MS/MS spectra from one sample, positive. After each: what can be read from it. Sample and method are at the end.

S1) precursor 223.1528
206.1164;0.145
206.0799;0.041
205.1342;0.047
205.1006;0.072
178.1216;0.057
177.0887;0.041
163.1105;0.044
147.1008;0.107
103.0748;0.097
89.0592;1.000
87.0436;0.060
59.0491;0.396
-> C10H23O5+; most likely C10H22O5 as [M+H]+. No structure assigned. (p = 1.00). tR 3.1 min.
Peak formulas, by exact mass: 59.0491 C3H7O+; 87.0436 C4H7O2+; 89.0592 C4H9O2+; 103.0748 C5H11O2+; 147.1008 C7H15O3+ loss of C3H8O2

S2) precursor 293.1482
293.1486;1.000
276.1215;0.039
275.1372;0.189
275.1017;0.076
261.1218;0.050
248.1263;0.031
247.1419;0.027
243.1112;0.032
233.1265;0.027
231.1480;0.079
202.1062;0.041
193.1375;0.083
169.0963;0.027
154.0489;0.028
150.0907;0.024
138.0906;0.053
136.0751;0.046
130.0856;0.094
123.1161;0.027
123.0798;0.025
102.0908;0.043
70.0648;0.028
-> Ion formula C15H21N2O4+; adduct and structure open. (p = 0.91). tR 3.1 min.
Peak formulas, by exact mass: 70.0648 C4H8N+; 102.0908 C5H12NO+; 123.0798 C8H11O+; 123.1161 C9H15+; 130.0856 C6H12NO2+; 136.0751 C8H10NO+; 138.0906 C8H12NO+; 150.0907 C9H12NO+; 154.0489 C7H8NO3+; 169.0963 C8H13N2O2+; 202.1062 C9H16NO4+ loss of C6H5N; 231.1480 C14H19N2O+ loss of CH2O3; 233.1265 C13H17N2O2+ loss of C2H4O2; 243.1112 C14H15N2O2+ loss of CH6O2; 247.1419 C14H19N2O2+ loss of CH2O2; 248.1263 C14H18NO3+ loss of CH3NO; 261.1218 C14H17N2O3+ loss of CH4O; 275.1372 C15H19N2O3+ loss of H2O; 276.1215 C15H18NO4+ loss of NH3; 293.1486 precursor

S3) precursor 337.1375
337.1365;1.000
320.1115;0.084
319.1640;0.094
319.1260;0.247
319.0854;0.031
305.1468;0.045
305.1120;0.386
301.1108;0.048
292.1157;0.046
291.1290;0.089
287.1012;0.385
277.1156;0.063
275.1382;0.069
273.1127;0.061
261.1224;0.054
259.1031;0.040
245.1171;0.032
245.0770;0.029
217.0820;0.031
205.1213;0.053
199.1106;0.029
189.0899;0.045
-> Ion formula C16H21N2O6+; adduct and structure open. (p = 0.95). tR 3.1 min.
Peak formulas, by exact mass: 189.0899 C12H13O2+; 199.1106 C14H15O+; 205.1213 C13H17O2+; 259.1031 C11H17NO6+•; 261.1224 C14H17N2O3+ loss of C2H4O3; 275.1382 C15H19N2O3+ loss of CH2O3; 287.1012 C15H15N2O4+ loss of CH6O2; 292.1157 C15H18NO5+ loss of CH3NO; 305.1120 C15H17N2O5+ loss of CH4O; 320.1115 C16H18NO6+ loss of NH3; 337.1365 precursor

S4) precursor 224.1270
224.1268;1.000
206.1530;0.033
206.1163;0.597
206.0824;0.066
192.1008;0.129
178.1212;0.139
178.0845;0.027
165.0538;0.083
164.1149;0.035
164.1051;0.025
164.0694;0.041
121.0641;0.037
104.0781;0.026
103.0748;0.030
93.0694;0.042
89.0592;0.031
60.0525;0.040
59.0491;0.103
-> Ion formula C12H18NO3+; adduct and structure open. (p = 1.00). tR 3.1 min.
Peak formulas, by exact mass: 59.0491 C3H7O+; 93.0694 C7H9+; 103.0748 C5H11O2+; 121.0641 C8H9O+; 164.0694 C9H10NO2+ loss of C3H8O; 164.1051 C10H14NO+ loss of C2H4O2; 165.0538 C9H9O3+ loss of C3H9N; 178.0845 C10H12NO2+ loss of C2H6O; 178.1212 C11H16NO+ loss of CH2O2; 192.1008 C11H14NO2+ loss of CH4O; 206.1163 C12H16NO2+ loss of H2O; 224.1268 precursor

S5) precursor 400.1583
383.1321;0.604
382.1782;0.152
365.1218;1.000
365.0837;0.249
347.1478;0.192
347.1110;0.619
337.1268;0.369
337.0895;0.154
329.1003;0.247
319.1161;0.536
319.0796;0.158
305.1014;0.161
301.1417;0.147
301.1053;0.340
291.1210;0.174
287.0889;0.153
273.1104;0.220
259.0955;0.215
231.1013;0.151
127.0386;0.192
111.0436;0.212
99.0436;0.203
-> C18H26NO9+; most likely C18H22O9 as [M+NH4]+. No structure assigned. (p = 0.94). tR 3.1 min.
Peak formulas, by exact mass: 99.0436 C5H7O2+; 111.0436 C6H7O2+; 127.0386 C6H7O3+; 259.0955 C15H15O4+; 273.1104 C16H17O4+; 287.0889 C16H15O5+; 291.1210 C16H19O5+; 301.1053 C17H17O5+ loss of CH9NO4; 319.0796 C16H15O7+ loss of C2H11NO2; 319.1161 C17H19O6+ loss of CH7NO3; 329.1003 C18H17O6+ loss of H9NO3; 337.0895 C16H17O8+ loss of C2H9NO; 337.1268 C17H21O7+ loss of CH5NO2; 347.1110 C18H19O7+ loss of 2 H2O + NH3; 365.1218 C18H21O8+ loss of H2O + NH3; 383.1321 C18H23O9+ loss of NH3

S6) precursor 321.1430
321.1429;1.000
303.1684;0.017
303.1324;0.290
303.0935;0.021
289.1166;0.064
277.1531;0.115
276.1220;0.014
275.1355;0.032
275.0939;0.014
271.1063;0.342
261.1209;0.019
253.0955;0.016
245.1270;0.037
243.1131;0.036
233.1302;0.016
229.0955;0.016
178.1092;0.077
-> C16H21N2O5+; most likely C16H20N2O5 as [M+H]+. No structure assigned. (p = 0.79). tR 3.2 min.
Peak formulas, by exact mass: 178.1092 C10H14N2O+•; 229.0955 C13H13N2O2+ loss of C3H8O3; 245.1270 C14H17N2O2+ loss of C2H4O3; 253.0955 C15H13N2O2+ loss of CH8O3; 261.1209 C14H17N2O3+ loss of C2H4O2; 271.1063 C15H15N2O3+ loss of CH6O2; 276.1220 C15H18NO4+ loss of CH3NO; 277.1531 C15H21N2O3+ loss of CO2; 289.1166 C15H17N2O4+ loss of CH4O; 303.1324 C16H19N2O4+ loss of H2O; 321.1429 precursor

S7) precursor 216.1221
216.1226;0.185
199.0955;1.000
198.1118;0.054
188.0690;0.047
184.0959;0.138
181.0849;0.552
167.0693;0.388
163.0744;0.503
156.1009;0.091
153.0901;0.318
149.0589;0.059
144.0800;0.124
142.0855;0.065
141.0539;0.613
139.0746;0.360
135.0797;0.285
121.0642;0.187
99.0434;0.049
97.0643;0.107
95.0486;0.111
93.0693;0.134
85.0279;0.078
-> Ion formula C10H18NO4+; adduct and structure open. (p = 1.00). tR 3.2 min.
Peak formulas, by exact mass: 85.0279 C4H5O2+; 93.0693 C7H9+; 95.0486 C6H7O+; 97.0643 C6H9O+; 99.0434 C5H7O2+; 121.0642 C8H9O+ loss of C2H9NO3; 135.0797 C9H11O+ loss of CH7NO3; 139.0746 C8H11O2+ loss of C2H7NO2; 141.0539 C7H9O3+ loss of C3H9NO; 149.0589 C9H9O2+ loss of CH9NO2; 153.0901 C9H13O2+ loss of CH5NO2; 156.1009 C8H14NO2+ loss of C2H4O2; 163.0744 C10H11O2+ loss of 2 H2O + NH3; 167.0693 C9H11O3+ loss of CH7NO; 181.0849 C10H13O3+ loss of H2O + NH3; 184.0959 C9H14NO3+ loss of CH4O; 198.1118 C10H16NO3+ loss of H2O; 199.0955 C10H15O4+ loss of NH3; 216.1226 precursor

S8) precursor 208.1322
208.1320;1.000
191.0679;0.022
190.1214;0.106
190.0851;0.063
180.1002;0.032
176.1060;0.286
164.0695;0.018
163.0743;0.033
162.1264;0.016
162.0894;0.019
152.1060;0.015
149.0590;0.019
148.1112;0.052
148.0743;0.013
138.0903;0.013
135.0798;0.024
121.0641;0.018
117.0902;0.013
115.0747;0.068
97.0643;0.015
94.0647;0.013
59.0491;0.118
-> Ion formula C12H18NO2+; adduct and structure open. (p = 0.99). tR 3.2 min.
Peak formulas, by exact mass: 59.0491 C3H7O+; 94.0647 C6H8N+; 97.0643 C6H9O+; 115.0747 C6H11O2+ loss of C6H7N; 117.0902 C6H13O2+ loss of C6H5N; 121.0641 C8H9O+ loss of C4H9NO; 135.0798 C9H11O+ loss of C3H7NO; 138.0903 C8H12NO+ loss of C4H6O; 148.0743 C9H10NO+ loss of C3H8O; 148.1112 C10H14N+ loss of C2H4O2; 149.0590 C9H9O2+ loss of C3H9N; 152.1060 C9H14NO+ loss of C3H4O; 162.1264 C11H16N+ loss of CH2O2; 163.0743 C10H11O2+ loss of C2H7N; 164.0695 C9H10NO2+ loss of C3H8; 176.1060 C11H14NO+ loss of CH4O; 180.1002 C10H14NO2+ loss of C2H4; 190.1214 C12H16NO+ loss of H2O; 208.1320 precursor

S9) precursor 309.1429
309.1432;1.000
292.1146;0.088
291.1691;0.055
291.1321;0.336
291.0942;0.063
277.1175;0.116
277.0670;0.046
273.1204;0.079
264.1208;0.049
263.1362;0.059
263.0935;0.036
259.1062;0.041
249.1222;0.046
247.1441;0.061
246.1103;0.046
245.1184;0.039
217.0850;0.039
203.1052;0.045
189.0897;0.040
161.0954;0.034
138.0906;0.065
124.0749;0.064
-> Ion formula C15H21N2O5+; adduct and structure open. (p = 0.99). tR 3.2 min.
Peak formulas, by exact mass: 124.0749 C7H10NO+; 138.0906 C8H12NO+; 161.0954 C11H13O+; 189.0897 C12H13O2+; 203.1052 C13H15O2+; 217.0850 C13H13O3+ loss of C2H8N2O2; 246.1103 C14H16NO3+ loss of CH5NO2; 249.1222 C13H17N2O3+ loss of C2H4O2; 259.1062 C14H15N2O3+ loss of CH6O2; 264.1208 C14H18NO4+ loss of CH3NO; 277.1175 C14H17N2O4+ loss of CH4O; 291.1321 C15H19N2O4+ loss of H2O; 309.1432 precursor

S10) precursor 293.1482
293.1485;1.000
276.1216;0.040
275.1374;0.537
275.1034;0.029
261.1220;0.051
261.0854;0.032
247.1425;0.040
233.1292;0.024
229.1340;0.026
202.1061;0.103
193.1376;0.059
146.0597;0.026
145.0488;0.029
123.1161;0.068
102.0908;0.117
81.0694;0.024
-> Ion formula C15H21N2O4+; adduct and structure open. (p = 0.99). tR 3.2 min.
Peak formulas, by exact mass: 81.0694 C6H9+; 102.0908 C5H12NO+; 123.1161 C9H15+; 145.0488 C6H9O4+; 146.0597 C9H8NO+; 202.1061 C9H16NO4+ loss of C6H5N; 247.1425 C14H19N2O2+ loss of CH2O2; 261.1220 C14H17N2O3+ loss of CH4O; 275.1374 C15H19N2O3+ loss of H2O; 276.1216 C15H18NO4+ loss of NH3; 293.1485 precursor

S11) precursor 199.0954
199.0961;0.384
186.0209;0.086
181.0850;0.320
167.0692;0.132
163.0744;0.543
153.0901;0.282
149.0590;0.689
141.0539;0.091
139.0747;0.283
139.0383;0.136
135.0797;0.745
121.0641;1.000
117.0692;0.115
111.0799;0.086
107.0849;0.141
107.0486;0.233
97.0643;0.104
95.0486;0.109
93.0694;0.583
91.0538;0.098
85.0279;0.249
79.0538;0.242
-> Ion formula C10H15O4+; adduct and structure open. (p = 1.00). tR 3.2 min.
Peak formulas, by exact mass: 79.0538 C6H7+; 85.0279 C4H5O2+; 91.0538 C7H7+; 93.0694 C7H9+; 95.0486 C6H7O+; 97.0643 C6H9O+; 107.0486 C7H7O+ loss of C3H8O3; 107.0849 C8H11+ loss of C2H4O4; 111.0799 C7H11O+ loss of C3H4O3; 117.0692 C9H9+ loss of CH6O4; 121.0641 C8H9O+ loss of C2H6O3; 135.0797 C9H11O+ loss of CH2O2 + H2O; 139.0383 C7H7O3+ loss of C3H8O; 139.0747 C8H11O2+ loss of C2H4O2; 141.0539 C7H9O3+ loss of C3H6O; 149.0590 C9H9O2+ loss of CH6O2; 153.0901 C9H13O2+ loss of CH2O2; 163.0744 C10H11O2+ loss of 2 H2O; 167.0692 C9H11O3+ loss of CH4O; 181.0850 C10H13O3+ loss of H2O; 199.0961 precursor

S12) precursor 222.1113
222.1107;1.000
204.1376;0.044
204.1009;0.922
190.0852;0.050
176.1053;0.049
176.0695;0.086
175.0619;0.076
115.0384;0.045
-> Ion formula C12H16NO3+; adduct and structure open. (p = 1.00). tR 3.2 min.
Peak formulas, by exact mass: 115.0384 C5H7O3+; 176.0695 C10H10NO2+ loss of C2H6O; 176.1053 C11H14NO+ loss of CH2O2; 190.0852 C11H12NO2+ loss of CH4O; 204.1009 C12H14NO2+ loss of H2O; 222.1107 precursor

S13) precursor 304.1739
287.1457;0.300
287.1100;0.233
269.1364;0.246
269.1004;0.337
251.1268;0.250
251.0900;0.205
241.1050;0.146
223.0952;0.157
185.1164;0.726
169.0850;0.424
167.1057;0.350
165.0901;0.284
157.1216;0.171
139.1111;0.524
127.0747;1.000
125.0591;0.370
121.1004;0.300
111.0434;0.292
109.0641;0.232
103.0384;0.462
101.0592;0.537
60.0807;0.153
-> Ion formula C14H26NO6+; adduct and structure open. (p = 1.00). tR 3.2 min.
Peak formulas, by exact mass: 101.0592 C5H9O2+; 103.0384 C4H7O3+; 109.0641 C7H9O+; 111.0434 C6H7O2+; 125.0591 C7H9O2+; 127.0747 C7H11O2+; 139.1111 C9H15O+; 157.1216 C9H17O2+; 165.0901 C10H13O2+; 167.1057 C10H15O2+; 169.0850 C9H13O3+; 185.1164 C10H17O3+; 223.0952 C12H15O4+ loss of C2H11NO2; 241.1050 C12H17O5+ loss of C2H9NO; 251.1268 C14H19O4+ loss of 2 H2O + NH3; 269.1364 C14H21O5+ loss of H2O + NH3

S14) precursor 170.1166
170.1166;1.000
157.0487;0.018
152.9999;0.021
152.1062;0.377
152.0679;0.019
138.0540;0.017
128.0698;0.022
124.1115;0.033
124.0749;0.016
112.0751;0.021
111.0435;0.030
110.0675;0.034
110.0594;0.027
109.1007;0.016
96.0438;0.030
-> C9H16NO2+; most likely C9H15NO2 as [M+H]+. No structure assigned. (p = 0.87). tR 3.2 min.
Peak formulas, by exact mass: 96.0438 C5H6NO+ loss of C4H10O; 109.1007 C8H13+ loss of CH3NO2; 110.0594 C6H8NO+ loss of C3H8O; 111.0435 C6H7O2+ loss of C3H9N; 112.0751 C6H10NO+ loss of C3H6O; 124.0749 C7H10NO+ loss of C2H6O; 124.1115 C8H14N+ loss of CH2O2; 128.0698 C6H10NO2+ loss of C3H6; 152.1062 C9H14NO+ loss of H2O; 170.1166 precursor

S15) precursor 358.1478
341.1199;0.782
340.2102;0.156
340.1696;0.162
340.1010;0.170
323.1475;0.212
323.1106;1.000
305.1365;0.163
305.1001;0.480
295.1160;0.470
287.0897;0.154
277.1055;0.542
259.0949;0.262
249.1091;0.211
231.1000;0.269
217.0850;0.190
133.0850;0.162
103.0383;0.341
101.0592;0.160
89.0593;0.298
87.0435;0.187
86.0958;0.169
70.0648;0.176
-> C16H24NO8+; most likely C16H20O8 as [M+NH4]+. No structure assigned. (p = 0.97). tR 3.2 min.
Peak formulas, by exact mass: 87.0435 C4H7O2+; 89.0593 C4H9O2+; 101.0592 C5H9O2+; 103.0383 C4H7O3+; 133.0850 C6H13O3+; 217.0850 C13H13O3+; 231.1000 C14H15O3+; 259.0949 C15H15O4+ loss of CH9NO4; 277.1055 C15H17O5+ loss of CH7NO3; 287.0897 C16H15O5+ loss of H9NO3; 295.1160 C15H19O6+ loss of CH5NO2; 305.1001 C16H17O6+ loss of 2 H2O + NH3; 323.1106 C16H19O7+ loss of H2O + NH3

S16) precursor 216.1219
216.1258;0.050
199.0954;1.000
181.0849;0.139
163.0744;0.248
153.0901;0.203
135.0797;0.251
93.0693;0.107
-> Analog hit: Teucrin A | CC1C(O)C2OC(=O)C3=C2C(CCC3)C12CC(c1ccoc1)OC2=O | [M+NH4]+ | delta -146.0368 | -C9H6O2. (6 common, 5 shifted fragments) Formula C10H14O4, [M+NH4]+. Treat the relationship as a lead only. tR 3.3 min.
Peak formulas, by exact mass: 93.0693 C7H9+; 135.0797 C9H11O+ loss of CH7NO3; 153.0901 C9H13O2+ loss of CH5NO2; 163.0744 C10H11O2+ loss of 2 H2O + NH3; 181.0849 C10H13O3+ loss of H2O + NH3; 199.0954 C10H15O4+ loss of NH3

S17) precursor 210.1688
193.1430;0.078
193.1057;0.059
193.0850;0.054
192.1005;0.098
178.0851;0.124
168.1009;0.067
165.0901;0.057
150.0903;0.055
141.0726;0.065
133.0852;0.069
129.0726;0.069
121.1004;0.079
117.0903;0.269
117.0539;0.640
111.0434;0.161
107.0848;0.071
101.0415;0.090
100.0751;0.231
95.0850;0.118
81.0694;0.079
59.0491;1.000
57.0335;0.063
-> Ion formula C9H24NO4+; adduct and structure open. Likely class: Organooxygen compounds. (p = 0.97). tR 3.3 min.
Peak formulas, by exact mass: 57.0335 C3H5O+; 59.0491 C3H7O+; 81.0694 C6H9+; 95.0850 C7H11+; 107.0848 C8H11+; 117.0903 C6H13O2+ loss of C3H11NO2; 133.0852 C6H13O3+ loss of C3H11NO; 193.1430 C9H21O4+ loss of NH3

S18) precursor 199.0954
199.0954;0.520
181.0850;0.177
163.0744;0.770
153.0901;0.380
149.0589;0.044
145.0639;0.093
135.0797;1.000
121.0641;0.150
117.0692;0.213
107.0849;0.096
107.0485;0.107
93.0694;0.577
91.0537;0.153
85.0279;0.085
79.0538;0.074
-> Ion formula C10H15O4+; adduct and structure open. (p = 1.00). tR 3.3 min.
Peak formulas, by exact mass: 79.0538 C6H7+; 85.0279 C4H5O2+; 91.0537 C7H7+; 93.0694 C7H9+; 107.0485 C7H7O+ loss of C3H8O3; 107.0849 C8H11+ loss of C2H4O4; 117.0692 C9H9+ loss of CH6O4; 121.0641 C8H9O+ loss of C2H6O3; 135.0797 C9H11O+ loss of CH2O2 + H2O; 145.0639 C10H9O+ loss of 3 H2O; 149.0589 C9H9O2+ loss of CH6O2; 153.0901 C9H13O2+ loss of CH2O2; 163.0744 C10H11O2+ loss of 2 H2O; 181.0850 C10H13O3+ loss of H2O; 199.0954 precursor

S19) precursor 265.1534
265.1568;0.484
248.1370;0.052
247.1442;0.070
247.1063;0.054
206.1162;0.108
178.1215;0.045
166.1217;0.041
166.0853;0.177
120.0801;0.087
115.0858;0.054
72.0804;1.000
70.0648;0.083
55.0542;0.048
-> Ion formula C14H21N2O3+; adduct and structure open. (p = 1.00). tR 3.3 min.
Peak formulas, by exact mass: 55.0542 C4H7+; 70.0648 C4H8N+; 72.0804 C4H10N+; 115.0858 C5H11N2O+; 120.0801 C8H10N+; 166.0853 C9H12NO2+ loss of C5H9NO; 166.1217 C10H16NO+ loss of C4H5NO2; 178.1215 C11H16NO+ loss of C3H5NO2; 206.1162 C12H16NO2+ loss of C2H5NO

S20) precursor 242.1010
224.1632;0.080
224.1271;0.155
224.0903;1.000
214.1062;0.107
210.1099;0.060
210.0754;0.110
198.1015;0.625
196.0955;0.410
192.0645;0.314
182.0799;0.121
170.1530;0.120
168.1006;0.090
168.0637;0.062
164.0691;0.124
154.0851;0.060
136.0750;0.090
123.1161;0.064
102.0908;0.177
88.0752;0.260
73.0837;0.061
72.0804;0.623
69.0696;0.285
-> C11H16NO5+; most likely C11H15NO5 as [M+H]+. No structure assigned. (p = 0.92). tR 3.3 min.
Peak formulas, by exact mass: 69.0696 C5H9+; 72.0804 C4H10N+; 88.0752 C4H10NO+; 102.0908 C5H12NO+; 123.1161 C9H15+; 136.0750 C8H10NO+; 154.0851 C8H12NO2+ loss of C3H4O3; 164.0691 C9H10NO2+ loss of C2H6O3; 168.0637 C8H10NO3+ loss of C3H6O2; 168.1006 C9H14NO2+ loss of C2H2O3; 182.0799 C9H12NO3+ loss of C2H4O2; 192.0645 C10H10NO3+ loss of CH6O2; 196.0955 C10H14NO3+ loss of CH2O2; 210.0754 C10H12NO4+ loss of CH4O; 214.1062 C10H16NO4+ loss of CO; 224.0903 C11H14NO4+ loss of H2O

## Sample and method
Source given for the study: environmental samples
Study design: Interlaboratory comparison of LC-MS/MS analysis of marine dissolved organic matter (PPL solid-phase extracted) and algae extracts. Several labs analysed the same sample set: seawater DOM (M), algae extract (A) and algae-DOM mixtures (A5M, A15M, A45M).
Material: algae extract 45% in marine DOM
Method: laboratory 30
Extract: PPL solid-phase extraction
Data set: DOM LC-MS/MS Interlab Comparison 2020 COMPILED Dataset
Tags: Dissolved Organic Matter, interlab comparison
